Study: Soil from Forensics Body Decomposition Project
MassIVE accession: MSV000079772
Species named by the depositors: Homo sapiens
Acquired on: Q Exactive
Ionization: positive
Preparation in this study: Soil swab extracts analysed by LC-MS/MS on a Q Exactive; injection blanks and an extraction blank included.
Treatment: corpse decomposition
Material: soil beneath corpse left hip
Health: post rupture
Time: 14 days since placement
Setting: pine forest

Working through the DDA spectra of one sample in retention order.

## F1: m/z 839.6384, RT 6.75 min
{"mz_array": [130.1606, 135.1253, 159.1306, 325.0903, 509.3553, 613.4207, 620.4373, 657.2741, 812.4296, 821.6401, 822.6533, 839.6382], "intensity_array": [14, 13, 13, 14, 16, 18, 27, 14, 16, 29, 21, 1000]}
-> Not annotated.

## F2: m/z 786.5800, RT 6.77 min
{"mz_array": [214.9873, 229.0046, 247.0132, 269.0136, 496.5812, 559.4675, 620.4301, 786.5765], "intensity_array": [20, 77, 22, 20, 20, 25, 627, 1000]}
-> Not annotated.

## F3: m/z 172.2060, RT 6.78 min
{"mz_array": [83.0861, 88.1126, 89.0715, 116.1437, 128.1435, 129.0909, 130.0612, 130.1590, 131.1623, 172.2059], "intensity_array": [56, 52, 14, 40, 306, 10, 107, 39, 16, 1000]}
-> C11H26N+; most likely C11H25N as [M+H]+. No structure assigned. Class: Organonitrogen compounds.
Assigned peaks: 83.0861 C6H11+ (loss of C5H15N) | 88.1126 C5H14N+ (loss of C6H12) | 116.1437 C7H18N+ (loss of C4H8) | 128.1435 C8H18N+ (loss of C3H8) | 130.1590 C8H20N+ (loss of C3H6) | 172.2059 C11H26N+ (precursor)

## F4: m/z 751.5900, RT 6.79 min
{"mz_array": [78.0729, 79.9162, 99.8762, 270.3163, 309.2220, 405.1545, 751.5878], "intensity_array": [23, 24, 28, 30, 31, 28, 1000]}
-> Not annotated.

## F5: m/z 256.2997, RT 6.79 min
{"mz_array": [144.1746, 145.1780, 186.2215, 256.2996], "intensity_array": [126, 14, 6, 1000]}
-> Composition C17H38N+; not identified further. Class: Organonitrogen compounds.
Assigned peaks: 144.1746 C9H22N+ (loss of C8H16) | 186.2215 C12H28N+ (loss of C5H10) | 256.2996 C17H38N+ (precursor)

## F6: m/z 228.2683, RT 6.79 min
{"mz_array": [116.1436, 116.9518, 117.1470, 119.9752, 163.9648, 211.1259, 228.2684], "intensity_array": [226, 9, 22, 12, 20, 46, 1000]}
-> Composition C15H34N+; not identified further. Class: Organonitrogen compounds.
Assigned peaks: 116.1436 C7H18N+ (loss of C8H16) | 228.2684 C15H34N+ (precursor)

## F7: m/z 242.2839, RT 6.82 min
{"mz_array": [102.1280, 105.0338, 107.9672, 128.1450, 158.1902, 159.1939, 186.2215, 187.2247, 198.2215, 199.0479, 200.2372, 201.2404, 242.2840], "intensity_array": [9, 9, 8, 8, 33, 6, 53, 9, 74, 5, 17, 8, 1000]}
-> Composition C16H36N+; not identified further. Class: Organonitrogen compounds.
Assigned peaks: 102.1280 C6H16N+ (loss of C10H20) | 158.1902 C10H24N+ (loss of C6H12) | 186.2215 C12H28N+ (loss of C4H8) | 198.2215 C13H28N+ (loss of C3H8) | 200.2372 C13H30N+ (loss of C3H6) | 242.2840 C16H36N+ (precursor)

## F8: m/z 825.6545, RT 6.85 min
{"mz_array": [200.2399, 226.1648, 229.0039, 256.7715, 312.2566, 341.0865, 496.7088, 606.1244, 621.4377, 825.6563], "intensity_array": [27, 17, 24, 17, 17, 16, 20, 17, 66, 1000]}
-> No annotation.

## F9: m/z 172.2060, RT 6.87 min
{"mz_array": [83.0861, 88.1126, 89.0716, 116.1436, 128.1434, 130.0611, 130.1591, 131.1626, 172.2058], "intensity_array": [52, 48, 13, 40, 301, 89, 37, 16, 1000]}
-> C11H26N+; most likely C11H25N as [M+H]+. No structure assigned. Class: Organonitrogen compounds.
Assigned peaks: 83.0861 C6H11+ (loss of C5H15N) | 88.1126 C5H14N+ (loss of C6H12) | 116.1436 C7H18N+ (loss of C4H8) | 128.1434 C8H18N+ (loss of C3H8) | 130.1591 C8H20N+ (loss of C3H6) | 172.2058 C11H26N+ (precursor)

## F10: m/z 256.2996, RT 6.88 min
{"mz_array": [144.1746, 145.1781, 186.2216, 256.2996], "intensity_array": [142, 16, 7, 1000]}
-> Composition C17H38N+; not identified further. Class: Organonitrogen compounds.
Assigned peaks: 144.1746 C9H22N+ (loss of C8H16) | 186.2216 C12H28N+ (loss of C5H10) | 256.2996 C17H38N+ (precursor)

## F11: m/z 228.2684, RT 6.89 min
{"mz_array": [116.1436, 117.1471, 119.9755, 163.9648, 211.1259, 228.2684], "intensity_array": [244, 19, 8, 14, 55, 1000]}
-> Composition C15H34N+; not identified further. Class: Organonitrogen compounds.
Assigned peaks: 116.1436 C7H18N+ (loss of C8H16) | 228.2684 C15H34N+ (precursor)

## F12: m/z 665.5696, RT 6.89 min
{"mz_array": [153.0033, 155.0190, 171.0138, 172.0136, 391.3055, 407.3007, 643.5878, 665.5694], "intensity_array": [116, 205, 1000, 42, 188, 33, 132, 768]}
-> No annotation.

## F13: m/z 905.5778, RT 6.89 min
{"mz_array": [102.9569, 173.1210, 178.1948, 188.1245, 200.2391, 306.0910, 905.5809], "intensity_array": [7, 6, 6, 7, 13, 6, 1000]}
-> Unassigned.

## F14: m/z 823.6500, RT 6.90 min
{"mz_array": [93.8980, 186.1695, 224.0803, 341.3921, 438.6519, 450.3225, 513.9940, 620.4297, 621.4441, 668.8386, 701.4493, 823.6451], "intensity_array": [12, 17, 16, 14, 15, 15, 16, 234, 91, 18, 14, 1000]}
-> No annotation.

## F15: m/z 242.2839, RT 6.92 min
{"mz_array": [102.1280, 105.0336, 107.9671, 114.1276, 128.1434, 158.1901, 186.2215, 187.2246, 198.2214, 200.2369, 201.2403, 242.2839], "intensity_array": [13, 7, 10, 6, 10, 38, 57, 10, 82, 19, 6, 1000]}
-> Composition C16H36N+; not identified further. Class: Organonitrogen compounds.
Assigned peaks: 102.1280 C6H16N+ (loss of C10H20) | 114.1276 C7H16N+ (loss of C9H20) | 128.1434 C8H18N+ (loss of C8H18) | 158.1901 C10H24N+ (loss of C6H12) | 186.2215 C12H28N+ (loss of C4H8) | 198.2214 C13H28N+ (loss of C3H8) | 200.2369 C13H30N+ (loss of C3H6) | 242.2839 C16H36N+ (precursor)

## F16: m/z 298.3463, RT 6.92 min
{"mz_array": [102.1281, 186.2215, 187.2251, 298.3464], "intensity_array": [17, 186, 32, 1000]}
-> Composition C20H44N+; not identified further. Class: Organonitrogen compounds.
Assigned peaks: 102.1281 C6H16N+ (loss of C14H28) | 186.2215 C12H28N+ (loss of C8H16) | 298.3464 C20H44N+ (precursor)

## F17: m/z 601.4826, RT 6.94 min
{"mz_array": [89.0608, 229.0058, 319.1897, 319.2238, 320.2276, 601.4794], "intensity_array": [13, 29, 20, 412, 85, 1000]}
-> No annotation.

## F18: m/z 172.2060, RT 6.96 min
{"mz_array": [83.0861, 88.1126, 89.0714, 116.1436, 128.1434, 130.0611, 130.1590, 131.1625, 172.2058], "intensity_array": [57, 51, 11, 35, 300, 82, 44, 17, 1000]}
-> C11H26N+; most likely C11H25N as [M+H]+. No structure assigned. Class: Organonitrogen compounds.
Assigned peaks: 83.0861 C6H11+ (loss of C5H15N) | 88.1126 C5H14N+ (loss of C6H12) | 116.1436 C7H18N+ (loss of C4H8) | 128.1434 C8H18N+ (loss of C3H8) | 130.1590 C8H20N+ (loss of C3H6) | 172.2058 C11H26N+ (precursor)

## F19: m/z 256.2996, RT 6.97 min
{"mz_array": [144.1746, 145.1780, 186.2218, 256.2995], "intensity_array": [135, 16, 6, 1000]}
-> Composition C17H38N+; not identified further. Class: Organonitrogen compounds.
Assigned peaks: 144.1746 C9H22N+ (loss of C8H16) | 186.2218 C12H28N+ (loss of C5H10) | 256.2995 C17H38N+ (precursor)

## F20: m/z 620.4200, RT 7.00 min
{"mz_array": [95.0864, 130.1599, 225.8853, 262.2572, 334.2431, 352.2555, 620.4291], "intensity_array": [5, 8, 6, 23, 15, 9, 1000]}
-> Not annotated.

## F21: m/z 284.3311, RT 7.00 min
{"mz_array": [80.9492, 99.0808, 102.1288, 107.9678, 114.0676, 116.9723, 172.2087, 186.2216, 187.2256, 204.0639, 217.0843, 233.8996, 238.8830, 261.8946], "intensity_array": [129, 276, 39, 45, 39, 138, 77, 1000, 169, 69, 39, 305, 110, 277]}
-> No confident match or formula.

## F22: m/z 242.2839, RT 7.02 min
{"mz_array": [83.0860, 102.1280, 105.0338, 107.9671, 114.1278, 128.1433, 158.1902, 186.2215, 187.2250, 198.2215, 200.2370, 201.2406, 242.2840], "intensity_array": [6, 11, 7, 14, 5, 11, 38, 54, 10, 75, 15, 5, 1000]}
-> Composition C16H36N+; not identified further. Class: Organonitrogen compounds.
Assigned peaks: 83.0860 C6H11+ (loss of C10H25N) | 102.1280 C6H16N+ (loss of C10H20) | 114.1278 C7H16N+ (loss of C9H20) | 128.1433 C8H18N+ (loss of C8H18) | 158.1902 C10H24N+ (loss of C6H12) | 186.2215 C12H28N+ (loss of C4H8) | 198.2215 C13H28N+ (loss of C3H8) | 200.2370 C13H30N+ (loss of C3H6) | 242.2840 C16H36N+ (precursor)

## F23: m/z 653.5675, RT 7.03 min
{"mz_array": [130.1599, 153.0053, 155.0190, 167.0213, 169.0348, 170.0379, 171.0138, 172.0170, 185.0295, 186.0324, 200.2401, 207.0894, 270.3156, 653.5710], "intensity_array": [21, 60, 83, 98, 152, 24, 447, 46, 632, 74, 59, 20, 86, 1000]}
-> No annotation.

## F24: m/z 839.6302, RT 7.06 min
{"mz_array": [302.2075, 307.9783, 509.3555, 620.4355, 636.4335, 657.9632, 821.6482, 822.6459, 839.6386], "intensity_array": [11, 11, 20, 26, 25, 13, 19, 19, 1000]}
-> Unknown.

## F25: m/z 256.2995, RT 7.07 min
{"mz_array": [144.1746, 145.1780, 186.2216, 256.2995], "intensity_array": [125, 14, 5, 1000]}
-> Composition C17H38N+; not identified further. Class: Organonitrogen compounds.
Assigned peaks: 144.1746 C9H22N+ (loss of C8H16) | 186.2216 C12H28N+ (loss of C5H10) | 256.2995 C17H38N+ (precursor)

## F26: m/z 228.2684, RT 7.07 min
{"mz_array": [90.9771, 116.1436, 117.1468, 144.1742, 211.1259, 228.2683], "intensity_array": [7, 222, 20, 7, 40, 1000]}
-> Composition C15H34N+; not identified further. Class: Organonitrogen compounds.
Assigned peaks: 116.1436 C7H18N+ (loss of C8H16) | 228.2683 C15H34N+ (precursor)

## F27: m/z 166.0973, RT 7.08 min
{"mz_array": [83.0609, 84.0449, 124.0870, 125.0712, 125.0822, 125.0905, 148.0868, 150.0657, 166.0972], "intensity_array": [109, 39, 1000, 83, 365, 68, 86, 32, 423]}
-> Composition C8H12N3O+; not identified further.
Assigned peaks: 83.0609 C4H7N2+ (loss of C4H5NO) | 124.0870 C6H10N3+ (loss of C2H2O) | 125.0712 C6H9N2O+ (loss of C2H3N) | 148.0868 C8H10N3+ (loss of H2O) | 166.0972 C8H12N3O+ (precursor)

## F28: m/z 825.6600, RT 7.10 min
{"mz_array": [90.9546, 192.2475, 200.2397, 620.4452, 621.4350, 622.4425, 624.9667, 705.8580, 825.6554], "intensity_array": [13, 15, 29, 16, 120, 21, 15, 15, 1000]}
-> Unknown.

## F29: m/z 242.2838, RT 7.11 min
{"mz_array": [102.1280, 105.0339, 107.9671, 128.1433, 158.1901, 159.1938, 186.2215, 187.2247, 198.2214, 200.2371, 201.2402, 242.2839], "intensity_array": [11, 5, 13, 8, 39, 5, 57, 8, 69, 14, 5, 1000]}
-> Composition C16H36N+; not identified further. Class: Organonitrogen compounds.
Assigned peaks: 102.1280 C6H16N+ (loss of C10H20) | 128.1433 C8H18N+ (loss of C8H18) | 158.1901 C10H24N+ (loss of C6H12) | 186.2215 C12H28N+ (loss of C4H8) | 198.2214 C13H28N+ (loss of C3H8) | 200.2371 C13H30N+ (loss of C3H6) | 242.2839 C16H36N+ (precursor)

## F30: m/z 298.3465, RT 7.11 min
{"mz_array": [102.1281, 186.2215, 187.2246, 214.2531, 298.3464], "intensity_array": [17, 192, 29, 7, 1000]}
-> Composition C20H44N+; not identified further. Class: Organonitrogen compounds.
Assigned peaks: 102.1281 C6H16N+ (loss of C14H28) | 186.2215 C12H28N+ (loss of C8H16) | 298.3464 C20H44N+ (precursor)

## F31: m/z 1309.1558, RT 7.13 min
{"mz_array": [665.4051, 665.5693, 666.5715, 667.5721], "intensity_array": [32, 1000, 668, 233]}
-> No annotation.

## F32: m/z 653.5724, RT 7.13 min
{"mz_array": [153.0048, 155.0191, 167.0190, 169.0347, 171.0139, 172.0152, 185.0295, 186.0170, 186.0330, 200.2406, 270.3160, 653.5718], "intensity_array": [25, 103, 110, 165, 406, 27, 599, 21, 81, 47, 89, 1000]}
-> No annotation.

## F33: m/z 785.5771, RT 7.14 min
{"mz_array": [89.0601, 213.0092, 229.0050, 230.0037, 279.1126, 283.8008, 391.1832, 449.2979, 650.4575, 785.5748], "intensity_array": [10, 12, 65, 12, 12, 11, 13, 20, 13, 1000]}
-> Unassigned.
